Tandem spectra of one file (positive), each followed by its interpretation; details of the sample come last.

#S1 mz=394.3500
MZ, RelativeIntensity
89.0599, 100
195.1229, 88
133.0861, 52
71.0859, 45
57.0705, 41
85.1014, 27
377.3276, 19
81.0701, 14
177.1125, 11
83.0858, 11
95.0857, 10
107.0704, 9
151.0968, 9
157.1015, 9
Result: Likely formula C21H44O5 ([M+NH4]+, ion C21H48NO5+). Elutes at 332 s.
Assigned peaks: m/z 57.0705 C4H9+; m/z 71.0859 C5H11+; m/z 81.0701 C6H9+; m/z 83.0858 C6H11+; m/z 85.1014 C6H13+; m/z 95.0857 C7H11+; m/z 107.0704 C4H11O3+; m/z 151.0968 C6H15O4+; m/z 195.1229 C8H19O5+; m/z 377.3276 C21H45O5+ (loss of NH3)
Ranked candidates for C21H44O5 [M+NH4]+: 2-[2-[2-(2-tridecoxyethoxy)ethoxy]ethoxy]ethanol, CCCCCCCCCCCCCOCCOCCOCCOCCO, p=0.30; 2-[2-[2-[2-(11-methyldodecoxy)ethoxy]ethoxy]ethoxy]ethanol, CC(C)CCCCCCCCCCOCCOCCOCCOCCO, p=0.05; other, p=0.65

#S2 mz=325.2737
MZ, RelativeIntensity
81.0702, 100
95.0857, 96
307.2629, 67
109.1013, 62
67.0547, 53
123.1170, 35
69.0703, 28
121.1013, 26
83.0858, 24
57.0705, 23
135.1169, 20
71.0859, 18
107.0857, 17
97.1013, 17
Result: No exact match. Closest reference: 8-hydroxy-8-(3-octyloxiran-2-yl)octanoic acid, CCCCCCCCC1OC1C(O)CCCCCCC(=O)O ([M+H-H2O]+ 297.2424), shifted by +28.0313 (+C2H4). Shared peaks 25, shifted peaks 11. That gives C20H37O3+. Reads as C2H4 more (chain two carbons longer, or two methyls). The link is tentative. Elutes at 333 s.
Assigned peaks: m/z 57.0705 C4H9+; m/z 67.0547 C5H7+; m/z 69.0703 C5H9+; m/z 71.0859 C5H11+; m/z 81.0702 C6H9+; m/z 83.0858 C6H11+; m/z 95.0857 C7H11+; m/z 97.1013 C7H13+; m/z 107.0857 C8H11+; m/z 109.1013 C8H13+; m/z 123.1170 C9H15+; m/z 135.1169 C10H15+; m/z 307.2629 C20H35O2+ (loss of H2O)

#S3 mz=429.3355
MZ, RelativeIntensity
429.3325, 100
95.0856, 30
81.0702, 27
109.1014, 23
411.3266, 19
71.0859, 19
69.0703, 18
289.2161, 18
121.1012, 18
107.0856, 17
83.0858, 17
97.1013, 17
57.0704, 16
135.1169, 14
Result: Unknown. Elutes at 336 s.

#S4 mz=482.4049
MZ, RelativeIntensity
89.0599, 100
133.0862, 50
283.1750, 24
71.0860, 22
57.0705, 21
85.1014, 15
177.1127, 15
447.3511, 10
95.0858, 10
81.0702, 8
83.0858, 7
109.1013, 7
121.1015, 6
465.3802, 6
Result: Likely formula C25H52O7 ([M+NH4]+, ion C25H56NO7+). Elutes at 336 s.
Assigned peaks: m/z 57.0705 C4H9+; m/z 71.0860 C5H11+; m/z 81.0702 C6H9+; m/z 83.0858 C6H11+; m/z 85.1014 C6H13+; m/z 95.0858 C7H11+; m/z 109.1013 C8H13+; m/z 283.1750 C12H27O7+; m/z 465.3802 C25H53O7+ (loss of NH3)
Ranked candidates for C25H52O7 [M+NH4]+: CCCCCCCCCCCCCOCCOCCOCCOCCOCCOCCO, p=0.30; CC(C)CCCCCCCCCCOCCOCCOCCOCCOCCOCCO, p=0.11; other, p=0.59

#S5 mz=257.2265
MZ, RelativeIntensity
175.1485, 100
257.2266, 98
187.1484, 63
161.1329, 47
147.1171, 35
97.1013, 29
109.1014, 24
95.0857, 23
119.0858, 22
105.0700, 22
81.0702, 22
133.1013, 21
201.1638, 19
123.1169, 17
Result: The ion is C19H29+. Elutes at 336 s.
Assigned peaks: m/z 81.0702 C6H9+; m/z 95.0857 C7H11+; m/z 97.1013 C7H13+; m/z 105.0700 C8H9+; m/z 109.1014 C8H13+; m/z 119.0858 C9H11+; m/z 123.1169 C9H15+; m/z 133.1013 C10H13+; m/z 147.1171 C11H15+; m/z 161.1329 C12H17+ (loss of C7H12); m/z 175.1485 C13H19+ (loss of C6H10); m/z 187.1484 C14H19+ (loss of C5H10); m/z 201.1638 C15H21+ (loss of C4H8); m/z 257.2266 C19H29+ (precursor)

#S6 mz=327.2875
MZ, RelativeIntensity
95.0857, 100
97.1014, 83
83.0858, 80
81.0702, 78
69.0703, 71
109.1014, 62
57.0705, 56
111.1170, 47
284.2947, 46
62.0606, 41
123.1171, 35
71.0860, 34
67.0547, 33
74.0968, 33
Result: The ion is C20H39O3+. Elutes at 337 s.
Assigned peaks: m/z 57.0705 C4H9+; m/z 67.0547 C5H7+; m/z 69.0703 C5H9+; m/z 71.0860 C5H11+; m/z 81.0702 C6H9+; m/z 83.0858 C6H11+; m/z 95.0857 C7H11+; m/z 97.1014 C7H13+; m/z 109.1014 C8H13+; m/z 111.1170 C8H15+; m/z 123.1171 C9H15+

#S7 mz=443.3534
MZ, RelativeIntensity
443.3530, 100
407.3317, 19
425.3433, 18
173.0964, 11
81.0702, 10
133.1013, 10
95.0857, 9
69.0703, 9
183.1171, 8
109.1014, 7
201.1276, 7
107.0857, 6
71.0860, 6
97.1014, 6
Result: Level 3: related to the [M+H-H2O]+ ion of cholestan-6-oxo-3,5-diol (LMST01010126), CC(C)CCCC(C)C1CCC2C3CC(=O)C4(O)CC(O)CCC4(C)C3CCC12C, with +C2H2O (+42.0106 Da). (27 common, 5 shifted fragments) That gives C29H47O3+. The formula is firmer than the structure. Elutes at 338 s.
Assigned peaks: m/z 69.0703 C5H9+; m/z 71.0860 C5H11+; m/z 81.0702 C6H9+; m/z 95.0857 C7H11+; m/z 97.1014 C7H13+; m/z 107.0857 C8H11+; m/z 109.1014 C8H13+; m/z 133.1013 C10H13+; m/z 173.0964 C12H13O+; m/z 201.1276 C14H17O+; m/z 407.3317 C29H43O+ (loss of 2 H2O); m/z 425.3433 C29H45O2+ (loss of H2O); m/z 443.3530 C29H47O3+ (precursor)

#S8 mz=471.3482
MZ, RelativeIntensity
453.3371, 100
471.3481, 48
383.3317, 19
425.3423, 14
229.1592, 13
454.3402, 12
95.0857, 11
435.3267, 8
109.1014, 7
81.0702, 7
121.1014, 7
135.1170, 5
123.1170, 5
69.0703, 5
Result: The ion is C30H47O4+. Elutes at 338 s.
Assigned peaks: m/z 69.0703 C5H9+; m/z 81.0702 C6H9+; m/z 95.0857 C7H11+; m/z 109.1014 C8H13+; m/z 123.1170 C9H15+; m/z 135.1170 C10H15+; m/z 229.1592 C16H21O+; m/z 383.3317 C27H43O+ (loss of C3H4O3); m/z 425.3423 C29H45O2+ (loss of CH2O2); m/z 435.3267 C30H43O2+ (loss of 2 H2O); m/z 453.3371 C30H45O3+ (loss of H2O); m/z 471.3481 C30H47O4+ (precursor)

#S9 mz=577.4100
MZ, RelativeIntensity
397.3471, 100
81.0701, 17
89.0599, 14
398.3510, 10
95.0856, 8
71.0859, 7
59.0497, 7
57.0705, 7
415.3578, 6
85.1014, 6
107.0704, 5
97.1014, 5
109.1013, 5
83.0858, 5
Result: Likely formula C34H56O7 ([M+H]+, ion C34H57O7+). Likely class: Steroids and steroid derivatives. Elutes at 338 s.
Assigned peaks: m/z 57.0705 C4H9+; m/z 59.0497 C3H7O+; m/z 71.0859 C5H11+; m/z 81.0701 C6H9+; m/z 83.0858 C6H11+; m/z 85.1014 C6H13+; m/z 95.0856 C7H11+; m/z 97.1014 C7H13+; m/z 107.0704 C4H11O3+; m/z 109.1013 C8H13+; m/z 397.3471 C28H45O+; m/z 415.3578 C28H47O2+
Ranked candidates for C34H56O7 [M+H]+: CC(C)C(C)CCC(C)C1CCC2C3C(=O)C=C4CC(OC5OC(CO)C(O)C(O)C5O)CCC4(C)C3CCC12C (in silico), p=0.11; CC(C)C(C)CCC(C)C1CCC2C3CC=C4CC(OC5OC(CO)C(O)C(O)C5O)CCC4(C)C3C(=O)CC12C, p=0.04; other, p=0.85

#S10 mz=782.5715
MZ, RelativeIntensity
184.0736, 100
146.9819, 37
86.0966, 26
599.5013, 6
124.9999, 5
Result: The ion is C42H82NNaO8P+. Elutes at 338 s.
Assigned peaks: m/z 86.0966 C5H12N+; m/z 146.9819 C2H5NaO4P+

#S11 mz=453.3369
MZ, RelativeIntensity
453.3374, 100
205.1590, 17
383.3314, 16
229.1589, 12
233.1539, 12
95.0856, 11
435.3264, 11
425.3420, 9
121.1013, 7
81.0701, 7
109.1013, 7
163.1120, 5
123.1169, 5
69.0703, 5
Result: The ion is C30H45O3+. Elutes at 339 s.
Assigned peaks: m/z 69.0703 C5H9+; m/z 81.0701 C6H9+; m/z 95.0856 C7H11+; m/z 109.1013 C8H13+; m/z 123.1169 C9H15+; m/z 163.1120 C11H15O+; m/z 205.1590 C14H21O+; m/z 229.1589 C16H21O+; m/z 233.1539 C15H21O2+; m/z 383.3314 C27H43O+ (loss of C3H2O2); m/z 425.3420 C29H45O2+ (loss of CO); m/z 435.3264 C30H43O2+ (loss of H2O); m/z 453.3374 C30H45O3+ (precursor)

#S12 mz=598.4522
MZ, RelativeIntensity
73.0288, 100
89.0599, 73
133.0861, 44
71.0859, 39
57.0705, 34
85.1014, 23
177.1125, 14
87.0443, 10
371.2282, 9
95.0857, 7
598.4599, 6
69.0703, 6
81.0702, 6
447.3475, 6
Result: Likely formula C30H60O10 ([M+NH4]+, ion C30H64NO10+). Elutes at 339 s.
Assigned peaks: m/z 57.0705 C4H9+; m/z 69.0703 C5H9+; m/z 71.0859 C5H11+; m/z 73.0288 C3H5O2+; m/z 81.0702 C6H9+; m/z 85.1014 C6H13+; m/z 87.0443 C4H7O2+; m/z 89.0599 C4H9O2+; m/z 95.0857 C7H11+; m/z 133.0861 C6H13O3+; m/z 177.1125 C8H17O4+; m/z 371.2282 C16H35O9+; m/z 598.4599 C30H64NO10+ (precursor)
Ranked candidates for C30H60O10 [M+NH4]+: CCCCCCCCCCCCCOCCOCCOCCOCCOCCOCCOCCOCCOC=O (in silico), p=0.18; CCCCCCCCCCCCCOCCOCCOCCOCCOCCOCCOCCOCCC(=O)O, p=0.04; other, p=0.78

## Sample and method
Source: Homo sapiens
Mass spectrometer: Q Exactive
Clinical group: healthy
Extract: ethanol-water (9:1)
Material: nasal cavity
Method: C18 positive ESI, Q Exactive
Study: Amerindians UrbanizationGradient
